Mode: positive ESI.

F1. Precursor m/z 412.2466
(95.0908 19)
(123.0736 16)
(125.0972 15) (C8H13O+)
(128.0682 16)
(131.0837 20)
(133.0697 15)
(135.0795 19) (C9H11O+)
(145.1032 18)
(146.0462 19) (C5H8NO4+)
(153.0931 16)
(153.1266 19) (C10H17O+)
(157.0990 16)
(185.0968 22) (C13H13O+)
(194.0460 15)
(201.0621 14)
(208.0969 18) (C11H14NO3+)
(217.1590 14) (C15H21O+ (loss of C3H18NO6P))
(227.0990 16)
(241.0809 15)
(271.2270 100) (C16H31O3+ (loss of C2H8NO4P))
(339.1994 16)
(409.1767 15)
Assignment: lysophosphatidylethanolamine; LPE 13:0; C18H38NO7P; [M+H]+. Elutes at 5.2 min.

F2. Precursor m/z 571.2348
(153.0999 4)
(195.0641 22)
(209.0793 14)
(213.0737 18) (C8H14NaO5+)
(281.0975 50)
(295.1145 34)
(296.1216 7)
(299.1078 20)
(300.1135 6)
(315.1315 3) (C11H23O10+)
(365.9860 3)
(367.1322 4)
(381.1566 23) (C19H25O8+ (loss of C6H15NaO5))
(382.1461 4)
(385.1473 19)
(386.1482 8)
(445.1203 3)
(467.1870 17) (C21H32NaO10+ (loss of C4H8O3))
(468.1905 14)
(470.1941 4)
(471.1830 20)
(571.2365 100) (C25H40NaO13+ precursor)
Assignment: Ion C25H40NaO13+, likely [M+Na]+ of C25H40O13; structure open. Elutes at 5.2 min.
Possible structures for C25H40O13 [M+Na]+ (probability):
18% COC(=O)CC(C)OC(=O)CC(C)OC(=O)CC(C)OC(=O)CC(C)OC(=O)CC(C)OC(=O)CC(C)O (in silico)
4% CCC(O)C(=O)OC(CC)C(=O)OC(CC)C(=O)OC(CC)C(=O)OC(CC)C(=O)OC(CC)C(=O)OC
78% something else

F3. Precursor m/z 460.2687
(101.0624 5)
(117.0701 4) (C9H9+)
(119.0844 100) (C9H11+)
(120.0905 17)
(127.0347 4)
(129.0557 5) (C6H9O3+)
(133.0623 6)
(135.0813 48) (C9H11O+)
(153.0918 5) (C9H13O2+)
(199.0767 4) (C13H11O2+)
(218.1306 4)
Assignment: Ion formula C26H38NO6+; adduct and structure open. Elutes at 5.4 min.

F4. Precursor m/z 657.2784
(195.0631 15) (C8H12NaO4+)
(209.0797 5)
(213.0730 8) (C8H14NaO5+)
(281.0988 24)
(282.1053 4)
(295.1136 19)
(295.1566 3) (C16H23O5+)
(299.1096 15) (C12H20NaO7+)
(300.1162 4)
(367.1323 13)
(381.1536 26)
(382.1544 6)
(385.1462 12) (C16H26NaO9+)
(386.1519 5)
(453.1666 4)
(467.1880 18)
(468.1815 6)
(471.1832 14)
(472.1979 4)
(553.2230 15) (C25H38NaO12+ (loss of C4H8O3))
(557.2061 6)
(657.2693 100) (C29H46NaO15+ precursor)
Assignment: Ion C29H46NaO15+, likely [M+Na]+ of C29H46O15; structure open. Elutes at 5.5 min.
Possible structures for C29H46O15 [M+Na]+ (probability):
18% COC(=O)CC(C)OC(=O)CC(C)OC(=O)CC(C)OC(=O)CC(C)OC(=O)CC(C)OC(=O)CC(C)OC(=O)CC(C)O (in silico)
82% something else

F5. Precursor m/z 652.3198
(129.0847 7)
(155.0702 100) (C8H11O3+)
(173.0792 22)
(187.0975 15) (C9H15O4+)
(206.1878 7)
(227.0646 7)
(241.1099 15)
(246.1216 7)
(259.1200 21)
(273.1444 7)
(304.1602 7)
(345.1648 10) (C27H21+)
(347.0455 7) (C9H15O14+)
(357.2061 11) (C22H29O4+)
(390.2624 10) (C23H36NO4+)
(455.1390 8) (C17H27O14+ (loss of C12H23NO))
(472.6512 9)
(524.1367 7)
(566.2043 9) (C23H36NO15+ (loss of C6H14))
(569.7050 8)
(649.3486 14)
(650.3550 8)
Assignment: Ion formula C29H50NO15+; adduct and structure open. Another ion of the same compound would help confirm this. Elutes at 5.5 min.

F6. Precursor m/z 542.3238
(104.1069 35) (C5H14NO+)
(125.0004 10) (C2H6O4P+)
(184.0728 100) (C5H15NO4P+)
(185.0748 10)
(524.3145 8) (C28H47NO6P+ (loss of H2O))
Assignment: [M+H]+ of LPC 20:5, C28H48NO7P (rule-based lipid annotation). Double-bond position and branching are not determined. Elutes at 5.6 min.

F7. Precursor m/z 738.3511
(105.1126 15)
(115.0952 15)
(148.9890 12)
(155.0721 100)
(164.0569 13)
(173.0827 22)
(241.1068 33) (C12H17O5+)
(242.1106 18)
(251.0903 16) (C13H15O5+)
(259.1189 30) (C12H19O6+)
(260.1188 12)
(277.1732 14)
(281.1024 13) (C14H17O6+)
(339.1736 12) (C25H23O+)
(345.1474 12) (C23H21O3+)
(349.1985 31) (C20H29O5+)
(401.2429 19)
(402.2416 12) (C27H32NO2+)
(411.2551 12)
(414.2235 14)
(421.2912 13)
(557.2111 13) (C22H37O16+ (loss of C11H19NO))
Assignment: Ion formula C33H56NO17+; adduct and structure open. Another ion of the same compound would help confirm this. Elutes at 5.7 min.

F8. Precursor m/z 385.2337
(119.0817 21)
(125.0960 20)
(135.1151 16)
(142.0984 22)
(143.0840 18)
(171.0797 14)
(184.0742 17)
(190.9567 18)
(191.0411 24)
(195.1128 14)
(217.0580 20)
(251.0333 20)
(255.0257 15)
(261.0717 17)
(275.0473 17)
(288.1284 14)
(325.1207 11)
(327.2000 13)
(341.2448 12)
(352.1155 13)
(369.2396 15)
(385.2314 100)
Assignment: Unassigned. Elutes at 5.8 min.

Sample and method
Organism: Oculina patagonica
Acquired on: maXis
Treatment: coral with the two vibrios in separate membranes
Material: coral tissue
Setting: 28 °C
Method: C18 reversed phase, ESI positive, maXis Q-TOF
Title: Metabolomes from O. patagonica - V. mediterranei - V. coralliilyticus co-cultures
Repository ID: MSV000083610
